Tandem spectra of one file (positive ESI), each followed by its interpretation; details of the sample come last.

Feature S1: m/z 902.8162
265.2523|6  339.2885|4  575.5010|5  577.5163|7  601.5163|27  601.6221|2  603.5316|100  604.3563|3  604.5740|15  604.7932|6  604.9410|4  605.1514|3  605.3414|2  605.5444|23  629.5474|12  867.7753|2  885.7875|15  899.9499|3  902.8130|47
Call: Lipid: TG 54:3 (C57H104O6, [M+NH4]+). Only the total of carbons and double bonds is known. It comes off at 10.6 min.
Peak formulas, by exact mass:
  265.2523 = C18H33O+
  902.8130 = C57H108NO6+ precursor

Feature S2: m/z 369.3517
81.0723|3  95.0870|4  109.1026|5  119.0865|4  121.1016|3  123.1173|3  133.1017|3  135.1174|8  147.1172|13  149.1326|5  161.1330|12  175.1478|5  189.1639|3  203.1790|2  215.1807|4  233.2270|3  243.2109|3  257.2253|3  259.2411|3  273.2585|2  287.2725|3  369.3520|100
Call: Composition C27H45+; not identified further. Class: Steroids and steroid derivatives. (p = 1.00). It comes off at 10.6 min.
Peak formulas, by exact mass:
  119.0865 = C9H11+
  121.1016 = C9H13+
  123.1173 = C9H15+
  133.1017 = C10H13+
  135.1174 = C10H15+
  147.1172 = C11H15+
  149.1326 = C11H17+
  161.1330 = C12H17+
  175.1478 = C13H19+
  189.1639 = C14H21+
  203.1790 = C15H23+
  215.1807 = C16H23+
  233.2270 = C17H29+
  243.2109 = C18H27+
  273.2585 = C20H33+ (loss of C7H12)
  369.3520 = C27H45+ precursor

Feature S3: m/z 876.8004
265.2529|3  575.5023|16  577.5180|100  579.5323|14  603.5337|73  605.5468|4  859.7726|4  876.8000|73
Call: triacylglycerol; TG 52:2; C55H102O6; [M+NH4]+. It comes off at 10.6 min.
Peak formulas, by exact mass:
  575.5023 = C37H67O4+
  577.5180 = C37H69O4+
  603.5337 = C39H71O4+
  876.8000 = C55H106NO6+ precursor

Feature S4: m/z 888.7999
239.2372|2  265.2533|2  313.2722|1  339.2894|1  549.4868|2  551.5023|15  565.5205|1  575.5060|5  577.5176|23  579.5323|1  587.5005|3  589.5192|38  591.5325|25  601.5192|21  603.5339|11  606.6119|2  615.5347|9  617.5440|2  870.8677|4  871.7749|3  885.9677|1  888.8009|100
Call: Level 3: TG 53:3 | C56H102O6 | [M+NH4]+. It comes off at 10.6 min.
Peak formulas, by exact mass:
  239.2372 = C16H31O+
  265.2533 = C18H33O+
  549.4868 = C35H65O4+
  551.5023 = C35H67O4+
  575.5060 = C37H67O4+
  577.5176 = C37H69O4+
  589.5192 = C38H69O4+
  601.5192 = C39H69O4+
  603.5339 = C39H71O4+
  615.5347 = C40H71O4+
  871.7749 = C56H103O6+ (loss of NH3)
  888.8009 = C56H106NO6+ precursor

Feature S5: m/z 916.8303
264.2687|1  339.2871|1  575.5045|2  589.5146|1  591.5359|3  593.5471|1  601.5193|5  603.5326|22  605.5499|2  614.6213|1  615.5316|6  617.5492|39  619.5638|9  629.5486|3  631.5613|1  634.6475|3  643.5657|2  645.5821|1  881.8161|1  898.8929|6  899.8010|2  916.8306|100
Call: Lipid: TG 55:3 (C58H106O6, [M+NH4]+). Only the total of carbons and double bonds is known. It comes off at 10.8 min.
Peak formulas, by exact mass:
  575.5045 = C37H67O4+
  591.5359 = C38H71O4+
  601.5193 = C39H69O4+
  605.5499 = C39H73O4+
  617.5492 = C40H73O4+
  643.5657 = C42H75O4+
  916.8306 = C58H110NO6+ precursor

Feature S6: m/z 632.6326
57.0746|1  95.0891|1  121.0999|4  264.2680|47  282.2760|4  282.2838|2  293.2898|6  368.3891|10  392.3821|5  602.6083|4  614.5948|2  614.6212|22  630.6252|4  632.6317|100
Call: Fragments are those of a ceramide. Mass fits Cer 18:1;O2/24:0, C42H83NO3, as [M+H-H2O]+. Double-bond positions are not determined. It comes off at 10.6 min.
Peak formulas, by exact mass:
  264.2680 = C18H34N+
  368.3891 = C24H50NO+
  632.6317 = C42H82NO2+ precursor

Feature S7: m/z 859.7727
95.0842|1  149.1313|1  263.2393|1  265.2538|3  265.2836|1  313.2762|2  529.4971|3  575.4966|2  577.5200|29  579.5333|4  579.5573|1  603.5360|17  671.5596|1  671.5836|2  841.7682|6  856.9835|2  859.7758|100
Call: C55H103O6+; most likely C55H102O6 as [M+H]+. No structure assigned. Class: Glycerolipids. (p = 0.98). It comes off at 10.6 min.
Peak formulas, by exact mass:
  265.2538 = C18H33O+
  313.2762 = C19H37O3+
  529.4971 = C36H65O2+
  577.5200 = C37H69O4+
  579.5333 = C37H71O4+
  603.5360 = C39H71O4+
  841.7682 = C55H101O5+ (loss of H2O)
  859.7758 = C55H103O6+ precursor

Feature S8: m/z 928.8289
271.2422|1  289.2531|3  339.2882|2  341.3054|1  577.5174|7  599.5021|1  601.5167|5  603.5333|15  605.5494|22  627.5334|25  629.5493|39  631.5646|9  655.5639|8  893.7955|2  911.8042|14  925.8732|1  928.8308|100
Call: [M+NH4]+ of TG 56:4, C59H106O6 (rule-based lipid annotation). Only the total of carbons and double bonds is known. It comes off at 10.7 min.
Peak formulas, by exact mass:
  289.2531 = C20H33O+
  603.5333 = C39H71O4+
  605.5494 = C39H73O4+
  627.5334 = C41H71O4+
  629.5493 = C41H73O4+
  631.5646 = C41H75O4+
  893.7955 = C59H105O5+ (loss of H2O + NH3)
  911.8042 = C59H107O6+ (loss of NH3)
  928.8308 = C59H110NO6+ precursor

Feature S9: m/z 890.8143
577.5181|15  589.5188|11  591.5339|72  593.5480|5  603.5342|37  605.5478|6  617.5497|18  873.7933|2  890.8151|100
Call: Lipid: TG 53:2 (C56H104O6, [M+NH4]+). It comes off at 10.7 min.
Peak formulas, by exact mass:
  577.5181 = C37H69O4+
  589.5188 = C38H69O4+
  591.5339 = C38H71O4+
  603.5342 = C39H71O4+
  617.5497 = C40H73O4+
  890.8151 = C56H108NO6+ precursor

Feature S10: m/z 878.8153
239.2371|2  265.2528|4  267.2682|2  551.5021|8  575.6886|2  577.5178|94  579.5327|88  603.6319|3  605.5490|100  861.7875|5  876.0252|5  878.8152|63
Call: [M+NH4]+ of TG 52:1, C55H104O6 (rule-based lipid annotation). It comes off at 10.8 min.
Peak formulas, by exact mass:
  551.5021 = C35H67O4+
  577.5178 = C37H69O4+
  605.5490 = C39H73O4+
  878.8152 = C55H108NO6+ precursor

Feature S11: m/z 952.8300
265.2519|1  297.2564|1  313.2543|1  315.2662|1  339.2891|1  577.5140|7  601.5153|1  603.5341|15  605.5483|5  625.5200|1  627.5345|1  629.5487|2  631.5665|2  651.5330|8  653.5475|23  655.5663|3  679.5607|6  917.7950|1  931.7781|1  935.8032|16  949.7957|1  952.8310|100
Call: Level 3: TG 58:6 | C61H106O6 | [M+NH4]+. It comes off at 10.6 min.
Peak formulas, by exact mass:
  313.2543 = C22H33O+
  339.2891 = C21H39O3+
  603.5341 = C39H71O4+
  625.5200 = C41H69O4+
  627.5345 = C41H71O4+
  629.5487 = C41H73O4+
  631.5665 = C41H75O4+
  651.5330 = C43H71O4+
  655.5663 = C43H75O4+
  952.8310 = C61H110NO6+ precursor

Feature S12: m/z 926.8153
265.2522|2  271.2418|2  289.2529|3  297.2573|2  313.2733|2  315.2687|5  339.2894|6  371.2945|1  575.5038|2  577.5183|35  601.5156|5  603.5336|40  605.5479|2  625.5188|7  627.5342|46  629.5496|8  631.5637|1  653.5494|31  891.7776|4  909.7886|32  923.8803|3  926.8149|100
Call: Level 3: TG 56:5 | C59H104O6 | [M+NH4]+. It comes off at 10.5 min.
Peak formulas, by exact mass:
  271.2418 = C20H31+
  289.2529 = C20H33O+
  297.2573 = C22H33+
  313.2733 = C19H37O3+
  315.2687 = C22H35O+
  339.2894 = C21H39O3+
  577.5183 = C37H69O4+
  603.5336 = C39H71O4+
  625.5188 = C41H69O4+
  627.5342 = C41H71O4+
  629.5496 = C41H73O4+
  653.5494 = C43H73O4+
  891.7776 = C59H103O5+ (loss of H2O + NH3)
  909.7886 = C59H105O6+ (loss of NH3)
  926.8149 = C59H108NO6+ precursor

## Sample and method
Source given for the study: Homo sapiens/Rattus norvegicus
Sample: method: QTOF positive mode
Dataset: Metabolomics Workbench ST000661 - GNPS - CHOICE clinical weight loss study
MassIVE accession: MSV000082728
